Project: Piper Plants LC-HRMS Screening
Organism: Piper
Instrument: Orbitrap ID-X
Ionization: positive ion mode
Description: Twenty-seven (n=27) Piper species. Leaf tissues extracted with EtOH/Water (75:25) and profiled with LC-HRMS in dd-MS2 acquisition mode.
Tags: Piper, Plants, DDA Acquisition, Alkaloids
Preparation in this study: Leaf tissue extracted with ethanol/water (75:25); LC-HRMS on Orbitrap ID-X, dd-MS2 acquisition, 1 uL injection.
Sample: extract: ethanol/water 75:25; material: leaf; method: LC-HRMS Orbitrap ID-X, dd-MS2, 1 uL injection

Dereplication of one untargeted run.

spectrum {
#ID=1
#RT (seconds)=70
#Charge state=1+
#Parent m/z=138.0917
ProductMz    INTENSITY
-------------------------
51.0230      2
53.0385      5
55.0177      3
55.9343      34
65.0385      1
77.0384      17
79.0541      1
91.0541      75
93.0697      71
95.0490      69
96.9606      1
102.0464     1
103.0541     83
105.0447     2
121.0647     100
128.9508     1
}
Assigned ions: 121.0647 C8H9O+, 103.0541 C8H7+, 93.0697 C7H9+, 91.0541 C7H7+. Ion formula C8H12NO+; adduct and structure open.

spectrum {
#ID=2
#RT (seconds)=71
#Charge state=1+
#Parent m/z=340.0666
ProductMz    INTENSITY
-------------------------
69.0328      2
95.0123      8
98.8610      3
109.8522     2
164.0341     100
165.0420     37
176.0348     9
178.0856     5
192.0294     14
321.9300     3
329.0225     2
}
Best ion formula, uncertain: C14H14NO9+.

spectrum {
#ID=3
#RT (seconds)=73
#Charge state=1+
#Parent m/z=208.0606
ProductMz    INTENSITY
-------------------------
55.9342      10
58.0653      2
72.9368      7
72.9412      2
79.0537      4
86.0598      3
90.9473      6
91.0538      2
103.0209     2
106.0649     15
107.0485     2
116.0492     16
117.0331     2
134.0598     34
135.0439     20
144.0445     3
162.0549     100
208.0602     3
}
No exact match. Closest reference: 1,5-isoquinolinediol, O=c1[nH]ccc2c(O)cccc12 ([M+H]+ 162.0550), shifted by +46.0055 (+CH2O2). Ion C10H10NO4+, neutral C10H9NO4. Treat the relationship as a lead only.

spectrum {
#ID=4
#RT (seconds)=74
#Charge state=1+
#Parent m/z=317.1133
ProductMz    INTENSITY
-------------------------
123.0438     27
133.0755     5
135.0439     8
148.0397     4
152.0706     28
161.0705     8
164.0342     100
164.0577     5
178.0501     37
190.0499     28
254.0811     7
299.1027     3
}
Best ion formula, uncertain: C16H17N2O5+.

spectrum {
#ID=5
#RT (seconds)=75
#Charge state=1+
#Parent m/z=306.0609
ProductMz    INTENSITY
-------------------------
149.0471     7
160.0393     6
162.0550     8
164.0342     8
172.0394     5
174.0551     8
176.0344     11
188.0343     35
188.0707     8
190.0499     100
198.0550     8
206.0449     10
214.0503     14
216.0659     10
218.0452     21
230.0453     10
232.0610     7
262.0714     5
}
Best ion formula, uncertain: C14H12NO7+.

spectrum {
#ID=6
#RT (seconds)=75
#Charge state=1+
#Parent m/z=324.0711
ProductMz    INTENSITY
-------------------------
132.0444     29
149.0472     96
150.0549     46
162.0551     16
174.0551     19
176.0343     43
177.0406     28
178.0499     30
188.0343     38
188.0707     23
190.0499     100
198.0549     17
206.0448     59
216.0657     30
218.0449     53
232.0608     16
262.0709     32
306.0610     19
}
Ion C14H14NO8+, likely [M+H]+ of C14H13NO8; structure open.

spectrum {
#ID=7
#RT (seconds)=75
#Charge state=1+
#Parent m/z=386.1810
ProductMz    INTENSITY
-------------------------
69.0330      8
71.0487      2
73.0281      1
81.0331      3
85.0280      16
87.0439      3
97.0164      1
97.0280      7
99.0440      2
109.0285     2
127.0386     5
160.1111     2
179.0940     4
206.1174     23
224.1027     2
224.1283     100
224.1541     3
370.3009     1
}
Ion C18H28NO8+, likely [M+H]+ of C18H27NO8; structure open.

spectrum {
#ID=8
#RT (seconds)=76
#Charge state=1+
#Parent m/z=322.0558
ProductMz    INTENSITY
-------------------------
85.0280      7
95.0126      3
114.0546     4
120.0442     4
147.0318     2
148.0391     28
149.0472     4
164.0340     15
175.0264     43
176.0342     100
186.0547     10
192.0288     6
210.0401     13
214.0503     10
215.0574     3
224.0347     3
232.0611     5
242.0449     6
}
Precursor ion composition C14H12NO8+; no structure assigned.

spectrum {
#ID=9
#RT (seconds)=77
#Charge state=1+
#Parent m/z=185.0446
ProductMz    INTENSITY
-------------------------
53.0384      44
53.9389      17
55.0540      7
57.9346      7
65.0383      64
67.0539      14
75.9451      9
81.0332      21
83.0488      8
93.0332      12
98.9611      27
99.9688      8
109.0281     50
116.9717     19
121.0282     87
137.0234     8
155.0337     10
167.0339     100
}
Fragments: 167.0339 C8H7O4+, 121.0282 C7H5O2+, 109.0281 C6H5O2+, 65.0383 C5H5+. Ion C8H9O5+, likely [M+H]+ of C8H8O5; structure open.

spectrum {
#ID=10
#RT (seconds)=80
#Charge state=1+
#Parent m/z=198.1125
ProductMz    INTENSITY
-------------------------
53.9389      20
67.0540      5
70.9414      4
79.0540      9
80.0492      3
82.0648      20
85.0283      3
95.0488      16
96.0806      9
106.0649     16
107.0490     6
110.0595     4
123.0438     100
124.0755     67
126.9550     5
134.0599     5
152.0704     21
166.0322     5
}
Ion C10H16NO3+, likely [M+H]+ of C10H15NO3; structure open.

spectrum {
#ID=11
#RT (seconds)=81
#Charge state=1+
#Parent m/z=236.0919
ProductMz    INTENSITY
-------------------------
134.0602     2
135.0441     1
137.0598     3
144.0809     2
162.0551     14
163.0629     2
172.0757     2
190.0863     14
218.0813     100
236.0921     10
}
Ion C12H14NO4+, likely [M+H]+ of C12H13NO4; structure open.

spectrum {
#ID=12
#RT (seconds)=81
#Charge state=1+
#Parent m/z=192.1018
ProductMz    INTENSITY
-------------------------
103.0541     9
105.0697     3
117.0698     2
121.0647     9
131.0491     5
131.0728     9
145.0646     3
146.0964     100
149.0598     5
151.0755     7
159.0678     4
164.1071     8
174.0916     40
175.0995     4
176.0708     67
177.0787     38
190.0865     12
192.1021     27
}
Ion formula C11H14NO2+; adduct and structure open.

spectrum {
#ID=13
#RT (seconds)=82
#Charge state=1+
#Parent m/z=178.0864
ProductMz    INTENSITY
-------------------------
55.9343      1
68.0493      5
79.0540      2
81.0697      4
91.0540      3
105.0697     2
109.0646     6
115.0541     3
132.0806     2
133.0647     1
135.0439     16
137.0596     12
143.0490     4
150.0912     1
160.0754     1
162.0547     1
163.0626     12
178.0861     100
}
Ion formula C10H12NO2+; adduct and structure open.

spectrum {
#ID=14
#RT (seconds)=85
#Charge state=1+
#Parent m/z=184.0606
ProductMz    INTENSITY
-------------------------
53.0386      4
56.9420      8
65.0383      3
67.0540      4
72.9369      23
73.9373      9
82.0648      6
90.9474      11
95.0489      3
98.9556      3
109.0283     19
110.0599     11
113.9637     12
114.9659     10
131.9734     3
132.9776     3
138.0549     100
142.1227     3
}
Ion formula C8H10NO4+; adduct and structure open.
Structure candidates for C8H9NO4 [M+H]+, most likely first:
  2-(4-methyl-2,6-dioxo-3H-pyridin-1-yl)acetic acid, CC1=CC(=O)N(CC(=O)O)C(=O)C1 0.14
  other 0.86

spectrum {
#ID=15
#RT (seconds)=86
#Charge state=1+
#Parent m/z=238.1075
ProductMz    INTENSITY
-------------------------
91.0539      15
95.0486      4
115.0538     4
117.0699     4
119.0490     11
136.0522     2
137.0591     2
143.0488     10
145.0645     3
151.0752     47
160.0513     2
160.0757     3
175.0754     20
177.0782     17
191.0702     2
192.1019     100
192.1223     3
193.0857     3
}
Peaks explained: 192.1019 C11H14NO2+, 175.0754 C11H11O2+, 151.0752 C9H11O2+, 117.0699 C9H9+, 115.0538 C9H7+, 91.0539 C7H7+. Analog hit: 3-Methyl-L-phenylalanine | Cc1cccc(CC(N)C(=O)O)c1 | [M+H]+ | delta +58.0055 | +C2H2O2. Formula C12H15NO4, [M+H]+. The scaffold is a hypothesis.

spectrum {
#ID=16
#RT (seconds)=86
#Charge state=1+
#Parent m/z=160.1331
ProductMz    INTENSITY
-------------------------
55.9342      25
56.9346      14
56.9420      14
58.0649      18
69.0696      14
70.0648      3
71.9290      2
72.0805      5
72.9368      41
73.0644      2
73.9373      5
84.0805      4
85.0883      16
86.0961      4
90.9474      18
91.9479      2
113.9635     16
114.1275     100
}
Assigned ions: 114.1275 C7H16N+, 72.0805 C4H10N+, 69.0696 C5H9+, 58.0649 C3H8N+. Ion formula C8H18NO2+; adduct and structure open. Likely class: Carboxylic acids and derivatives.

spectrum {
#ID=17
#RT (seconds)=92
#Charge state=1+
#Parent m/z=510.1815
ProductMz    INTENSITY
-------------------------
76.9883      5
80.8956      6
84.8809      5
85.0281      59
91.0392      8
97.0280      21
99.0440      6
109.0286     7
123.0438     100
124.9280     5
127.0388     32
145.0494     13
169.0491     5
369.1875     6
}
C20H32NO14+ fits the precursor and fragments; [M+NH4]+ of C20H28O14. Structure not assigned.

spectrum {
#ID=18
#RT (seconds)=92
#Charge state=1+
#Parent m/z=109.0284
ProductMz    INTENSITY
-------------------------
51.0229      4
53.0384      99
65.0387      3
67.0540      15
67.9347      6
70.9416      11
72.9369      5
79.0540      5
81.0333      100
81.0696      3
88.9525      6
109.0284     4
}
Ion formula C6H5O2+; adduct and structure open.
Structure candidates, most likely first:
  5-Hydroxymethyl-2-furancarboxaldehyde, O=Cc1ccc(CO)o1 as [M+H-H2O]+ 0.10
  1,4-benzoquinone, O=C1C=CC(=O)C=C1 as [M+H]+ 0.04
  other 0.86

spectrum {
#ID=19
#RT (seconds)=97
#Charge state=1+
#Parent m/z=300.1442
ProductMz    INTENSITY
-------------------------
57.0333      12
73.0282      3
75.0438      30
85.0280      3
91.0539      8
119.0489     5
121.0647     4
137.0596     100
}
Assigned ions: 137.0596 C8H9O2+, 121.0647 C8H9O+, 119.0489 C8H7O+, 91.0539 C7H7+, 75.0438 C3H7O2+, 57.0333 C3H5O+. Ion formula C14H22NO6+; adduct and structure open.

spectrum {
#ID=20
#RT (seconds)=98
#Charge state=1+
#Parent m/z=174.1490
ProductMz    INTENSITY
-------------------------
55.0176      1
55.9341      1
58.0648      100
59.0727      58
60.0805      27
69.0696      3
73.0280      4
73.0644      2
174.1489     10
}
Ion C9H20NO2+, likely [M+H]+ of C9H19NO2; structure open.
Structure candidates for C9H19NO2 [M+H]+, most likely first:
  [(1S)-1-carboxy-3-methylbutyl]-trimethylazanium, CC(C)CC(C(=O)[O-])[N+](C)(C)C 0.25
  1-carboxypentyl(trimethyl)azanium, CCCCC(C(=O)[O-])[N+](C)(C)C (in silico) 0.03
  other 0.72

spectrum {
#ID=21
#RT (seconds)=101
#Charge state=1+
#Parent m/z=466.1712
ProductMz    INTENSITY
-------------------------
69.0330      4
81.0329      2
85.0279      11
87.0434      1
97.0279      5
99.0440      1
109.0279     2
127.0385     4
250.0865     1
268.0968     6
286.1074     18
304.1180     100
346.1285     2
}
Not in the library, but it fragments like Torachrysone 8-O-Glucoside (COc1cc(OC2OC(CO)C(O)C(O)C2O)c2c(O)c(C(C)=O)c(C)cc2c1) offset by +57.0215 = +C2H3NO. So [M+H]+ of C22H27NO10. Treat the relationship as a lead only.

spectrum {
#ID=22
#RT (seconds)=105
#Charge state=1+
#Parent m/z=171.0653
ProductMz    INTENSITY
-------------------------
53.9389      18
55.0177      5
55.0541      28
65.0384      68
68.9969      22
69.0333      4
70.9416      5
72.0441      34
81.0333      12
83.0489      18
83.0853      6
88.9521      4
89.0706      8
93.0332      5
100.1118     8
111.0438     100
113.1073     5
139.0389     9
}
Fragments: 111.0438 C6H7O2+, 65.0384 C5H5+, 55.0541 C4H7+. Ion C8H11O4+, likely [M+H]+ of C8H10O4; structure open.

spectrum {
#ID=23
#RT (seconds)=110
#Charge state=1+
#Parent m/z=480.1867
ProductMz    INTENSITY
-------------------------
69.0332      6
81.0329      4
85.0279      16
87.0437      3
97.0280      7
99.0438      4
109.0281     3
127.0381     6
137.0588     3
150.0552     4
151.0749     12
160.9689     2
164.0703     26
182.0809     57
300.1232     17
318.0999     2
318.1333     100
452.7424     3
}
Ion formula C23H30NO10+; adduct and structure open.

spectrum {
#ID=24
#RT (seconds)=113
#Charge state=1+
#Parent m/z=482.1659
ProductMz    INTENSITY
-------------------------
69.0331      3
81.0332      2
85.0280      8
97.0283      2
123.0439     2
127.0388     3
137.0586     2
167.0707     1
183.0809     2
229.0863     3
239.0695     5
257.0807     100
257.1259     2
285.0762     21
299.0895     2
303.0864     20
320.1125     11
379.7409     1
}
Fragments: 285.0762 C16H13O5+, 257.0807 C15H13O4+. Ion formula C22H28NO11+; adduct and structure open.

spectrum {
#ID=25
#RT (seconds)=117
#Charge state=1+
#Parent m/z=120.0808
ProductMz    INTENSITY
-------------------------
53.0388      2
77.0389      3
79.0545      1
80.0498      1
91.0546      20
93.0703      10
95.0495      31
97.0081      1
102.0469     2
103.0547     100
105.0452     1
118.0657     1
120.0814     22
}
Ion formula C8H10N+; adduct and structure open.

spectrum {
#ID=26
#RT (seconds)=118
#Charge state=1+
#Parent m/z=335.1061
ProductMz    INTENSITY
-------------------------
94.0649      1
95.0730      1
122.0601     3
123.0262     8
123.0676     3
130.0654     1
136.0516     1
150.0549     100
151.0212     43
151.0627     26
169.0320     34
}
Main product ions: 169.0320 C8H9O2S+, 151.0212 C8H7OS+, 150.0549 C8H8NO2+, 123.0262 C7H7S+. Best ion formula, uncertain: C16H19N2O4S+.

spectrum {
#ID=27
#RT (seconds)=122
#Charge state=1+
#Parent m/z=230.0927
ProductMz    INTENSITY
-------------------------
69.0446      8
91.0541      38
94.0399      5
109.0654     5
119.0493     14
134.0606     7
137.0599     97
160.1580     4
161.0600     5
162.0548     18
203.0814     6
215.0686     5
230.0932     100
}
C12H12N3O2+ fits the precursor and fragments; [M+H]+ of C12H11N3O2. Structure not assigned.

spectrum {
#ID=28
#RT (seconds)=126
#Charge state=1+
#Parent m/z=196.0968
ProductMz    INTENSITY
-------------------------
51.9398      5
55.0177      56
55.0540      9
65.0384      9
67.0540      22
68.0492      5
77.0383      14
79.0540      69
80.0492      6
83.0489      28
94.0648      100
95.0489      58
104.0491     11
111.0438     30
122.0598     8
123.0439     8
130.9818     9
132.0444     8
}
Ion C10H14NO3+, likely [M+H]+ of C10H13NO3; structure open.

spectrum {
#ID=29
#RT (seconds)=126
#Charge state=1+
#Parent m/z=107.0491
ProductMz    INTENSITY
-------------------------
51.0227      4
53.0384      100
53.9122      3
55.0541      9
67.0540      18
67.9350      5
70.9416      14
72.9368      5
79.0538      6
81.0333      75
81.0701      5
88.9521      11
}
Ion formula C7H7O+; adduct and structure open.
